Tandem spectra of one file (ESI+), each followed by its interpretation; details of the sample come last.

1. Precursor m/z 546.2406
strong (>30%): 203.103 [C8H15N2O4+]
medium (5-30%): 72.081 [C4H10N+] 227.066 [C9H11N2O5+] 245.077 [C9H13N2O6+]
weak (<5%): 181.061 199.071 [C8H11N2O4+] 217.082 302.171
Result: Composition C22H36N5O11+; not identified further. Estimated probability 0.98. RT = 2.0 min

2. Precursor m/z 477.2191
strong (>30%): 183.113 [C9H15N2O2+] 203.103 [C8H15N2O4+] 229.118 [C10H17N2O4+] 231.098 [C9H15N2O5+]
medium (5-30%): 72.081 [C4H10N+] 74.060 [C3H8NO+] 84.044 [C4H6NO+] 84.081 [C5H10N+] 86.096 [C5H12N+] 101.071 [C4H9N2O+] 102.055 [C4H8NO2+] 118.086 [C5H12NO2+] 129.102 [C6H13N2O+] 140.070 [C7H10NO2+] 147.113 [C6H15N2O2+] 168.066 [C8H10NO3+] 185.092 [C8H13N2O3+] 211.108 [C10H15N2O3+] 213.087 [C9H13N2O4+] 247.129 [C10H19N2O5+] 262.140 [C10H20N3O5+] 263.143 360.140 [C14H22N3O8+]
weak (<5%): 130.086 [C6H12NO2+] 170.045 [C7H8NO4+] 241.082 [C10H13N2O5+] 245.077 [C9H13N2O6+] 259.092 [C10H15N2O6+]
Result: Likely formula C19H32N4O10 ([M+H]+, ion C19H33N4O10+). Estimated probability 0.99. RT = 2.0 min.
Ranked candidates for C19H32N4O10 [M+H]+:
CC(C)C(NC(=O)C(CCC(=O)O)NC(=O)C(CCC(=O)O)NC(=O)C(N)C(C)O)C(=O)O (in silico) (0.16)
other (0.84)

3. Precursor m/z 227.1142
strong (>30%): 110.071 [C5H8N3+]
medium (5-30%): 55.054 [C4H7+] 57.070 [C4H9+] 67.054 [C5H7+] 68.049 [C4H6N+] 69.070 [C5H9+] 70.065 [C4H8N+] 79.054 [C6H7+] 81.070 [C6H9+] 83.060 [C4H7N2+] 86.060 [C4H8NO+] 86.096 [C5H12N+] 93.045 [C5H5N2+] 93.070 [C7H9+] 95.085 [C7H11+] 107.085 109.101
weak (<5%): 60.044 83.049 84.044 84.081 91.054 105.070 111.080 114.055 121.101 171.102 209.154
Result: Likely formula C9H14N4O3 ([M+H]+, ion C9H15N4O3+). Estimated probability 1.00. RT = 2.0 min.
Ranked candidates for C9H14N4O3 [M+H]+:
Carnosine, NCCC(=O)NC(Cc1cnc[nH]1)C(=O)O (0.16)
CC(NC(=O)C(N)Cc1cnc[nH]1)C(=O)O (0.09)
Alanylhistidine, CC(N)C(=O)NC(Cc1cnc[nH]1)C(=O)O (0.03)
other (0.72)

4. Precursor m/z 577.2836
strong (>30%): 129.102 [C6H13N2O+] 147.113 [C6H15N2O2+] 173.129 [C8H17N2O2+] 262.140 [C10H20N3O5+] 377.167 [C14H25N4O8+] 577.282 [precursor]
medium (5-30%): 74.060 [C3H8NO+] 84.044 [C4H6NO+] 84.081 [C5H10N+] 101.071 [C4H9N2O+] 130.086 [C6H12NO2+] 201.124 [C9H17N2O3+] 226.119 [C10H16N3O3+] 244.129 [C10H18N3O4+] 245.113 [C10H17N2O5+] 316.151 [C13H22N3O6+] 359.156 [C14H23N4O7+] 431.176 [C17H27N4O9+]
weak (<5%): 86.096 101.107 128.107 155.118 185.056 209.093 262.108 323.136 341.147 360.141
Result: Likely formula C23H40N6O11 ([M+H]+, ion C23H41N6O11+). Estimated probability 1.00. RT = 2.0 min.
Ranked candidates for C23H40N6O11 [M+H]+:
CC(C)C(NC(=O)C(N)C(C)O)C(=O)NC(CC(=O)O)C(=O)NC(CC(=O)O)C(=O)NC(CCCCN)C(=O)O (in silico) (0.13)
other (0.87)

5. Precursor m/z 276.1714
strong (>30%): 70.065 [C4H8N+] 84.081 [C5H10N+] 91.054 [C7H7+] 120.081 [C8H10N+] 175.087 [C10H11N2O+] 259.145 [C15H19N2O2+ (NH3 lost)]
medium (5-30%): 67.054 [C5H7+] 84.044 [C4H6NO+] 86.096 [C5H12N+] 110.071 [C5H8N3+] 112.076 [C6H10NO+] 113.035 [C4H5N2O2+] 129.102 [C6H13N2O+] 130.065 [C9H8N+] 147.092 [C9H11N2+] 186.128 [C13H16N+ (C2H6N2O2 lost)] 203.081 [C11H11N2O2+ (C4H11N lost)] 205.050 231.150 [C14H19N2O+ (CH3NO lost)] 276.172 [precursor]
weak (<5%): 60.044 [C2H6NO+] 72.081 98.060 99.055 115.086 130.086 157.076 190.027
Result: Likely formula C15H21N3O2 ([M+H]+, ion C15H22N3O2+). Estimated probability 0.94. RT = 2.1 min.
Ranked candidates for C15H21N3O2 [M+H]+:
3-(4-aminobutyl)-6-benzylpiperazine-2,5-dione, NCCCCC1NC(=O)C(Cc2ccccc2)NC1=O (0.17)
CC(C)(N)CC1NC(=O)C(Cc2ccccc2)NC1=O (in silico) (0.05)
other (0.78)

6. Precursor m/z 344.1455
strong (>30%): 70.065 [C4H8N+] 84.044 [C4H6NO+] 99.091 [C5H11N2+] 102.055 [C4H8NO2+] 127.086 [C6H11N2O+] 148.060 [C5H10NO4+] 197.092 [C9H13N2O3+]
medium (5-30%): 72.081 [C4H10N+] 74.060 [C3H8NO+] 82.065 [C5H8N+] 84.080 [C5H10N+] 85.039 [C3H5N2O+] 86.096 [C5H12N+] 110.071 [C5H8N3+] 129.102 [C6H13N2O+] 130.050 [C5H8NO3+] 140.070 [C7H10NO2+] 155.081 [C7H11N2O2+] 231.098 [C9H15N2O5+]
weak (<5%): 88.039 98.096 116.071 130.086 141.102 147.112 [C6H15N2O2+] 171.113 181.097 203.102
Result: Likely formula C14H21N3O7 ([M+H]+, ion C14H22N3O7+). Estimated probability 0.96. RT = 2.1 min

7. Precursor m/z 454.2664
strong (>30%): 70.065 [C4H8N+] 215.139 [C10H19N2O3+]
medium (5-30%): 84.081 [C5H10N+] 129.102 [C6H13N2O+] 180.077 [C8H10N3O2+] 240.135 [C11H18N3O3+] 454.267 [precursor]
weak (<5%): 86.096 110.071 169.134 [C9H17N2O+] 211.108 213.087 222.124 254.150 337.188
Result: Likely formula C21H35N5O6 ([M+H]+, ion C21H36N5O6+). Estimated probability 0.97. RT = 2.1 min.
Ranked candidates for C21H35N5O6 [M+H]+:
CC(C)C(NC(=O)C1CCCN1C(=O)C(CCCCN)NC(=O)C1CCC(=O)N1)C(=O)O (in silico) (0.21)
other (0.79)

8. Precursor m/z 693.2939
strong (>30%): 84.044 [C4H6NO+] 86.096 [C5H12N+] 199.072 203.103 217.083 219.134 231.098 245.078 358.163 463.204 [C18H31N4O10+] 475.169 [C20H29NO12+•]
medium (5-30%): 88.039 [C3H6NO2+] 101.071 [C4H9N2O+] 102.055 [C4H8NO2+] 130.050 [C5H8NO3+] 140.071 [C7H10NO2+] 148.060 [C5H10NO4+] 185.092 [C8H13N2O3+] 213.088 [C10H9N6+] 227.067 312.156 [C14H22N3O5+] 328.115 346.126 356.109 [C14H18N3O8+] 457.157 [C18H25N4O10+] 570.248 588.253 693.303
Result: Likely formula C27H44N6O15 ([M+H]+, ion C27H45N6O15+). Estimated probability 0.90. RT = 2.1 min

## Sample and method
Organism: Escherichia coli
Instrument: Orbitrap ID-X
Study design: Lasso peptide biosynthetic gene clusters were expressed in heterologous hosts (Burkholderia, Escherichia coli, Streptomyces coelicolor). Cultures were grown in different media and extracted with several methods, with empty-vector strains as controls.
Medium: LB
Method: Orbitrap ID-X LC-MS/MS
Extract: methanol pellet extraction
Dataset: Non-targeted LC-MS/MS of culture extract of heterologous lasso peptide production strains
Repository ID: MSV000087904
